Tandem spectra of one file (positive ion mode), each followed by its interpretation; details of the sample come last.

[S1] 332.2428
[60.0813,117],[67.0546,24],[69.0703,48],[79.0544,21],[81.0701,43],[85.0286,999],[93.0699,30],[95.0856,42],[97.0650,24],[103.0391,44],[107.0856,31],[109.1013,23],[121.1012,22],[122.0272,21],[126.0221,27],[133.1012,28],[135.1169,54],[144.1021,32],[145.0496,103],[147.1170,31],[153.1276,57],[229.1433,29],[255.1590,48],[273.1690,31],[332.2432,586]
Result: Level 3: CAR 10:0;O | C17H33NO5 | [M+H]+. Retention 3.4 min.
Fragment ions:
  332.2432 = precursor
  255.1590 = C14H23O4+ loss of C3H11NO
  153.1276 = C10H17O+ loss of C7H17NO4
  145.0496 = C6H9O4+ loss of C11H25NO
  135.1169 = C10H15+ loss of C7H19NO5
  103.0391 = C4H7O3+
  95.0856 = C7H11+
  85.0286 = C4H5O2+
  81.0701 = C6H9+
  69.0703 = C5H9+
  60.0813 = C3H10N+

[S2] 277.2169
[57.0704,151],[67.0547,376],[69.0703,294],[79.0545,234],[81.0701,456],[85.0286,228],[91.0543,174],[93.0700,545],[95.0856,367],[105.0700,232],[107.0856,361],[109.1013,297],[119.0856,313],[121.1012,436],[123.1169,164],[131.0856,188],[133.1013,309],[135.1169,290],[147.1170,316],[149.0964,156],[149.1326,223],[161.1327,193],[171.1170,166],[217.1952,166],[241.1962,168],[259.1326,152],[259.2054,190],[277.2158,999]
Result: Composition C18H29O2+; not identified further. Retention 3.4 min.
Fragment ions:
  277.2158 = precursor
  259.2054 = C18H27O+ loss of H2O
  241.1962 = C18H25+ loss of 2 H2O
  217.1952 = C16H25+ loss of C2H4O2
  161.1327 = C12H17+ loss of C6H12O2
  149.1326 = C11H17+ loss of C7H12O2
  149.0964 = C10H13O+ loss of C8H16O
  147.1170 = C11H15+ loss of C7H14O2
  135.1169 = C10H15+ loss of C8H14O2
  133.1013 = C10H13+ loss of C8H16O2
  131.0856 = C10H11+ loss of C8H18O2
  123.1169 = C9H15+ loss of C9H14O2
  121.1012 = C9H13+ loss of C9H16O2
  119.0856 = C9H11+ loss of C9H18O2
  109.1013 = C8H13+ loss of C10H16O2
  107.0856 = C8H11+ loss of C10H18O2
  105.0700 = C8H9+ loss of C10H20O2
  95.0856 = C7H11+ loss of C11H18O2
  93.0700 = C7H9+ loss of C11H20O2
  91.0543 = C7H7+ loss of C11H22O2
  85.0286 = C4H5O2+ loss of C14H24
  81.0701 = C6H9+ loss of C12H20O2
  79.0545 = C6H7+ loss of C12H22O2
  69.0703 = C5H9+
  67.0547 = C5H7+
  57.0704 = C4H9+

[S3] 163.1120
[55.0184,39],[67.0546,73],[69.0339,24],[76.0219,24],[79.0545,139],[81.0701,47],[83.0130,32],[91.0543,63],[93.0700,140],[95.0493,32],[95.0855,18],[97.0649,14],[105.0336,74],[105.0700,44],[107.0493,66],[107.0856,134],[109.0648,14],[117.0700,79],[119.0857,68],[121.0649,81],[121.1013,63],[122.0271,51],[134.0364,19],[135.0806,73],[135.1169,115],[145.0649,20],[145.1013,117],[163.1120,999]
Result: Composition C11H15O+; not identified further. Retention 3.5 min.
Fragment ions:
  163.1120 = precursor
  145.1013 = C11H13+ loss of H2O
  135.1169 = C10H15+ loss of CO
  135.0806 = C9H11O+ loss of C2H4
  121.1013 = C9H13+ loss of C2H2O
  121.0649 = C8H9O+ loss of C3H6
  119.0857 = C9H11+ loss of C2H4O
  117.0700 = C9H9+ loss of C2H6O
  109.0648 = C7H9O+ loss of C4H6
  107.0856 = C8H11+ loss of C3H4O
  107.0493 = C7H7O+ loss of C4H8
  105.0700 = C8H9+ loss of C3H6O
  105.0336 = C7H5O+ loss of C4H10
  97.0649 = C6H9O+ loss of C5H6
  95.0855 = C7H11+ loss of C4H4O
  95.0493 = C6H7O+ loss of C5H8
  93.0700 = C7H9+ loss of C4H6O
  91.0543 = C7H7+ loss of C4H8O
  81.0701 = C6H9+ loss of C5H6O
  79.0545 = C6H7+ loss of C5H8O
  69.0339 = C4H5O+ loss of C7H10
  67.0546 = C5H7+ loss of C6H8O
  55.0184 = C3H3O+ loss of C8H12

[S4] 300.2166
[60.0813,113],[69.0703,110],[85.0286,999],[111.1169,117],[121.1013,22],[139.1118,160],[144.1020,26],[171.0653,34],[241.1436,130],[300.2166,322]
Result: CAR 9:1, C16H29NO4, [M+H]+; acylcarnitine by its class-specific fragments. The chain is known only by its carbons and double bonds. Retention 3.2 min.
Fragment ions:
  300.2166 = precursor
  241.1436 = C13H21O4+ loss of C3H9N
  139.1118 = C9H15O+ loss of C7H15NO3
  111.1169 = C8H15+ loss of C8H15NO4
  85.0286 = C4H5O2+
  69.0703 = C5H9+
  60.0813 = C3H10N+

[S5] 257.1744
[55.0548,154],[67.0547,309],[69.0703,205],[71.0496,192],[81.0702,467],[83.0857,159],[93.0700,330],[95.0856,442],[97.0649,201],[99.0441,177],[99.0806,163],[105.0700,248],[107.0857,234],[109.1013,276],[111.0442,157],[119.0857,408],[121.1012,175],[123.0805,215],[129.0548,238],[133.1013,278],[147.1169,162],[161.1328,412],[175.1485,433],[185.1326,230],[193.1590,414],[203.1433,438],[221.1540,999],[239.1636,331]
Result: Composition C14H25O4+; not identified further. Retention 3.3 min.
Fragment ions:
  239.1636 = C14H23O3+ loss of H2O
  221.1540 = C14H21O2+ loss of 2 H2O
  203.1433 = C14H19O+ loss of 3 H2O
  193.1590 = C13H21O+ loss of CH2O2 + H2O
  185.1326 = C14H17+ loss of H8O4
  175.1485 = C13H19+ loss of CH6O4
  161.1328 = C12H17+ loss of C2H8O4
  147.1169 = C11H15+ loss of C3H10O4
  133.1013 = C10H13+ loss of C4H12O4
  129.0548 = C6H9O3+ loss of C8H16O
  123.0805 = C8H11O+ loss of C6H14O3
  121.1012 = C9H13+ loss of C5H12O4
  119.0857 = C9H11+ loss of C5H14O4
  111.0442 = C6H7O2+ loss of C8H18O2
  109.1013 = C8H13+ loss of C6H12O4
  107.0857 = C8H11+ loss of C6H14O4
  105.0700 = C8H9+ loss of C6H16O4
  99.0806 = C6H11O+ loss of C8H14O3
  99.0441 = C5H7O2+ loss of C9H18O2
  97.0649 = C6H9O+ loss of C8H16O3
  95.0856 = C7H11+ loss of C7H14O4
  93.0700 = C7H9+ loss of C7H16O4
  83.0857 = C6H11+ loss of C8H14O4
  81.0702 = C6H9+ loss of C8H16O4
  71.0496 = C4H7O+ loss of C10H18O3
  69.0703 = C5H9+ loss of C9H16O4
  67.0547 = C5H7+ loss of C9H18O4
  55.0548 = C4H7+

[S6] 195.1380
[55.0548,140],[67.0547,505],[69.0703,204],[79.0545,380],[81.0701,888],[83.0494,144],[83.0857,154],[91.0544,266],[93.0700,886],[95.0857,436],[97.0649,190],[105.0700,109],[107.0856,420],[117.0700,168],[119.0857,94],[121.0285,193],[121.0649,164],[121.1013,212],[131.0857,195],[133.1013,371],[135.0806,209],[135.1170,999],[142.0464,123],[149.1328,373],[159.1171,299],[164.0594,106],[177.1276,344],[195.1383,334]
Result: Composition C12H19O2+; not identified further. Retention 3.4 min.
Fragment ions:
  195.1383 = precursor
  177.1276 = C12H17O+ loss of H2O
  159.1171 = C12H15+ loss of 2 H2O
  149.1328 = C11H17+ loss of CH2O2
  135.1170 = C10H15+ loss of C2H4O2
  135.0806 = C9H11O+ loss of C3H8O
  133.1013 = C10H13+ loss of C2H6O2
  131.0857 = C10H11+ loss of C2H8O2
  121.1013 = C9H13+ loss of C3H6O2
  121.0649 = C8H9O+ loss of C4H10O
  119.0857 = C9H11+ loss of C3H8O2
  117.0700 = C9H9+ loss of C3H10O2
  107.0856 = C8H11+ loss of C4H8O2
  105.0700 = C8H9+ loss of C4H10O2
  97.0649 = C6H9O+ loss of C6H10O
  95.0857 = C7H11+ loss of C5H8O2
  93.0700 = C7H9+ loss of C5H10O2
  91.0544 = C7H7+ loss of C5H12O2
  83.0857 = C6H11+ loss of C6H8O2
  83.0494 = C5H7O+ loss of C7H12O
  81.0701 = C6H9+ loss of C6H10O2
  79.0545 = C6H7+ loss of C6H12O2
  69.0703 = C5H9+ loss of C7H10O2
  67.0547 = C5H7+ loss of C7H12O2
  55.0548 = C4H7+ loss of C8H12O2

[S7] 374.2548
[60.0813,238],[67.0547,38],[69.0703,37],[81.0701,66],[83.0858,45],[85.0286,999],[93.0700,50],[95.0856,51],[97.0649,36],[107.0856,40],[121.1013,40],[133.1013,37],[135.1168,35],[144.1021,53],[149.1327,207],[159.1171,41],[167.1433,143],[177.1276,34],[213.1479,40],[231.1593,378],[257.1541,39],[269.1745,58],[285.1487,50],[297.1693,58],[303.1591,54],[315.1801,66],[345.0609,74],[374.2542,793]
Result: acylcarnitine; CAR 12:1;O2; C19H35NO6; [M+H]+. Retention 3.3 min.
Fragment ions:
  374.2542 = precursor
  315.1801 = C16H27O6+ loss of C3H9N
  297.1693 = C16H25O5+ loss of C3H11NO
  269.1745 = C15H25O4+ loss of C4H11NO2
  231.1593 = C12H23O4+ loss of C7H13NO2
  167.1433 = C11H19O+
  159.1171 = C12H15+
  149.1327 = C11H17+
  144.1021 = C7H14NO2+
  121.1013 = C9H13+
  107.0856 = C8H11+
  95.0856 = C7H11+
  93.0700 = C7H9+
  85.0286 = C4H5O2+
  83.0858 = C6H11+
  81.0701 = C6H9+
  60.0813 = C3H10N+

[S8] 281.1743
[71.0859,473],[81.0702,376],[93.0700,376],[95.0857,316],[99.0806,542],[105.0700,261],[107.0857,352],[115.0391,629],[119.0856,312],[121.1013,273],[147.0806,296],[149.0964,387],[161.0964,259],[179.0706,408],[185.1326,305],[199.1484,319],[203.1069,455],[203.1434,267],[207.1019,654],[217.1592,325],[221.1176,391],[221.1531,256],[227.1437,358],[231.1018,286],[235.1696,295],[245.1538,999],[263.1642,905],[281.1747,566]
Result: Composition C16H25O4+; not identified further. Retention 3.5 min.
Fragment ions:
  281.1747 = precursor
  263.1642 = C16H23O3+ loss of H2O
  245.1538 = C16H21O2+ loss of 2 H2O
  235.1696 = C15H23O2+ loss of CH2O2
  227.1437 = C16H19O+ loss of 3 H2O
  221.1531 = C14H21O2+ loss of C2H4O2
  221.1176 = C13H17O3+ loss of C3H8O
  217.1592 = C15H21O+ loss of CH2O2 + H2O
  207.1019 = C12H15O3+ loss of C4H10O
  203.1434 = C14H19O+ loss of C2H6O3
  203.1069 = C13H15O2+ loss of C3H10O2
  199.1484 = C15H19+ loss of CH6O4
  185.1326 = C14H17+ loss of C2H8O4
  179.0706 = C10H11O3+ loss of C6H14O
  161.0964 = C11H13O+ loss of C5H12O3
  149.0964 = C10H13O+ loss of C6H12O3
  147.0806 = C10H11O+ loss of C6H14O3
  121.1013 = C9H13+ loss of C7H12O4
  119.0856 = C9H11+ loss of C7H14O4
  115.0391 = C5H7O3+ loss of C11H18O
  107.0857 = C8H11+ loss of C8H14O4
  105.0700 = C8H9+ loss of C8H16O4
  99.0806 = C6H11O+ loss of C10H14O3
  95.0857 = C7H11+ loss of C9H14O4
  93.0700 = C7H9+ loss of C9H16O4
  81.0702 = C6H9+
  71.0859 = C5H11+
Candidates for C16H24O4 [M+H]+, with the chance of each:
  CC1CCCC=CC2CC(O)CC2C(O)C=CC(=O)O1 36%
  other 64%

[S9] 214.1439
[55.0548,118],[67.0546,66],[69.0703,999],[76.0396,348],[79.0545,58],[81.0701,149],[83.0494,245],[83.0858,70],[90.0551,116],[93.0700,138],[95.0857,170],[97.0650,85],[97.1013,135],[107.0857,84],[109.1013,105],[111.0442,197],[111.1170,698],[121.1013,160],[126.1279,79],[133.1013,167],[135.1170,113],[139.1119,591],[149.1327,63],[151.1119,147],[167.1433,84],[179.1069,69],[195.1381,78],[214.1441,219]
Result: Composition C11H20NO3+; not identified further. Retention 3.3 min.
Fragment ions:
  214.1441 = precursor
  179.1069 = C11H15O2+ loss of H2O + NH3
  151.1119 = C10H15O+ loss of CH5NO2
  139.1119 = C9H15O+ loss of C2H5NO2
  135.1170 = C10H15+ loss of CH5NO3
  133.1013 = C10H13+ loss of CH7NO3
  126.1279 = C8H16N+ loss of C3H4O3
  121.1013 = C9H13+ loss of C2H7NO3
  111.1170 = C8H15+ loss of C3H5NO3
  111.0442 = C6H7O2+ loss of C5H13NO
  109.1013 = C8H13+ loss of C3H7NO3
  107.0857 = C8H11+ loss of C3H9NO3
  97.1013 = C7H13+ loss of C4H7NO3
  97.0650 = C6H9O+ loss of C5H11NO2
  95.0857 = C7H11+ loss of C4H9NO3
  93.0700 = C7H9+ loss of C4H11NO3
  90.0551 = C3H8NO2+ loss of C8H12O
  83.0858 = C6H11+ loss of C5H9NO3
  83.0494 = C5H7O+ loss of C6H13NO2
  81.0701 = C6H9+ loss of C5H11NO3
  79.0545 = C6H7+ loss of C5H13NO3
  76.0396 = C2H6NO2+ loss of C9H14O
  69.0703 = C5H9+ loss of C6H11NO3
  67.0546 = C5H7+ loss of C6H13NO3
  55.0548 = C4H7+ loss of C7H13NO3

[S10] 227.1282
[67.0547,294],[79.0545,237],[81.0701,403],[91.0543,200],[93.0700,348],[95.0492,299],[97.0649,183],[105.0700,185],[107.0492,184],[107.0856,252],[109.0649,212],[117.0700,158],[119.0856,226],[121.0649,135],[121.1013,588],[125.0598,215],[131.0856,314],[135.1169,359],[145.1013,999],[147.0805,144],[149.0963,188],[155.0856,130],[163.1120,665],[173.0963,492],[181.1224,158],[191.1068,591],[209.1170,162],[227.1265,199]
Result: Composition C12H19O4+; not identified further. Retention 3.5 min.
Fragment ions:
  227.1265 = precursor
  209.1170 = C12H17O3+ loss of H2O
  191.1068 = C12H15O2+ loss of 2 H2O
  181.1224 = C11H17O2+ loss of CH2O2
  173.0963 = C12H13O+ loss of 3 H2O
  163.1120 = C11H15O+ loss of CH2O2 + H2O
  155.0856 = C12H11+ loss of H8O4
  149.0963 = C10H13O+ loss of C2H6O3
  147.0805 = C10H11O+ loss of C2H8O3
  145.1013 = C11H13+ loss of CH6O4
  135.1169 = C10H15+ loss of C2H4O4
  131.0856 = C10H11+ loss of C2H8O4
  125.0598 = C7H9O2+ loss of C5H10O2
  121.1013 = C9H13+ loss of C3H6O4
  121.0649 = C8H9O+ loss of C4H10O3
  119.0856 = C9H11+ loss of C3H8O4
  117.0700 = C9H9+ loss of C3H10O4
  109.0649 = C7H9O+ loss of C5H10O3
  107.0856 = C8H11+ loss of C4H8O4
  107.0492 = C7H7O+ loss of C5H12O3
  105.0700 = C8H9+ loss of C4H10O4
  97.0649 = C6H9O+ loss of C6H10O3
  95.0492 = C6H7O+ loss of C6H12O3
  93.0700 = C7H9+ loss of C5H10O4
  91.0543 = C7H7+ loss of C5H12O4
  81.0701 = C6H9+ loss of C6H10O4
  79.0545 = C6H7+ loss of C6H12O4
  67.0547 = C5H7+ loss of C7H12O4

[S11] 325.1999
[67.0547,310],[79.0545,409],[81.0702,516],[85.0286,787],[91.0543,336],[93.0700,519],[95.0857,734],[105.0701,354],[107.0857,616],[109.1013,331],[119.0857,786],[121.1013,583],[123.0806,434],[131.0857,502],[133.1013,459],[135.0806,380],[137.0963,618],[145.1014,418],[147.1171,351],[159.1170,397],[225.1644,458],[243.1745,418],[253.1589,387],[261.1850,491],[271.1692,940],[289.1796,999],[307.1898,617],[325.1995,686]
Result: Composition C18H29O5+; not identified further. Retention 3.4 min.
Fragment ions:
  325.1995 = precursor
  307.1898 = C18H27O4+ loss of H2O
  289.1796 = C18H25O3+ loss of 2 H2O
  271.1692 = C18H23O2+ loss of 3 H2O
  261.1850 = C17H25O2+ loss of CH2O2 + H2O
  253.1589 = C18H21O+ loss of H8O4
  243.1745 = C17H23O+ loss of CH6O4
  225.1644 = C17H21+ loss of CH8O5
  159.1170 = C12H15+ loss of C6H14O5
  147.1171 = C11H15+ loss of C7H14O5
  145.1014 = C11H13+ loss of C7H16O5
  137.0963 = C9H13O+ loss of C9H16O4
  135.0806 = C9H11O+ loss of C9H18O4
  133.1013 = C10H13+ loss of C8H16O5
  131.0857 = C10H11+ loss of C8H18O5
  123.0806 = C8H11O+
  121.1013 = C9H13+
  119.0857 = C9H11+
  109.1013 = C8H13+
  107.0857 = C8H11+
  105.0701 = C8H9+
  95.0857 = C7H11+
  93.0700 = C7H9+
  91.0543 = C7H7+
  85.0286 = C4H5O2+
  81.0702 = C6H9+
  79.0545 = C6H7+
  67.0547 = C5H7+

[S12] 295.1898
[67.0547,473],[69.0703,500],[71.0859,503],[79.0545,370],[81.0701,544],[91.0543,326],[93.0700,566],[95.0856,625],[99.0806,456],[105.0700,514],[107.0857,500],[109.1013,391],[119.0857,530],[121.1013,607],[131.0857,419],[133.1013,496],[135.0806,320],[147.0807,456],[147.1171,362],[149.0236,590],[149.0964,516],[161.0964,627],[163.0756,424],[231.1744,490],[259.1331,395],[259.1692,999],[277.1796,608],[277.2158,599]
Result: Composition C17H27O4+; not identified further. Retention 3.3 min.
Fragment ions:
  277.1796 = C17H25O3+ loss of H2O
  259.1692 = C17H23O2+ loss of 2 H2O
  231.1744 = C16H23O+ loss of CH2O2 + H2O
  163.0756 = C10H11O2+ loss of C7H16O2
  161.0964 = C11H13O+ loss of C6H14O3
  149.0964 = C10H13O+ loss of C7H14O3
  149.0236 = C8H5O3+ loss of C9H22O
  147.1171 = C11H15+ loss of C6H12O4
  147.0807 = C10H11O+ loss of C7H16O3
  135.0806 = C9H11O+ loss of C8H16O3
  133.1013 = C10H13+ loss of C7H14O4
  131.0857 = C10H11+ loss of C7H16O4
  121.1013 = C9H13+ loss of C8H14O4
  119.0857 = C9H11+ loss of C8H16O4
  109.1013 = C8H13+ loss of C9H14O4
  107.0857 = C8H11+ loss of C9H16O4
  105.0700 = C8H9+ loss of C9H18O4
  99.0806 = C6H11O+ loss of C11H16O3
  95.0856 = C7H11+
  93.0700 = C7H9+
  91.0543 = C7H7+
  81.0701 = C6H9+
  79.0545 = C6H7+
  71.0859 = C5H11+
  69.0703 = C5H9+
  67.0547 = C5H7+

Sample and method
Organism or sample type: Homo sapiens
Acquired on: Q Exactive
Method: C18 positive ESI, Q Exactive
Extract: methanol
Clinical group: healthy
Material: urine
Title: Amerindians UrbanizationGradient
Accession: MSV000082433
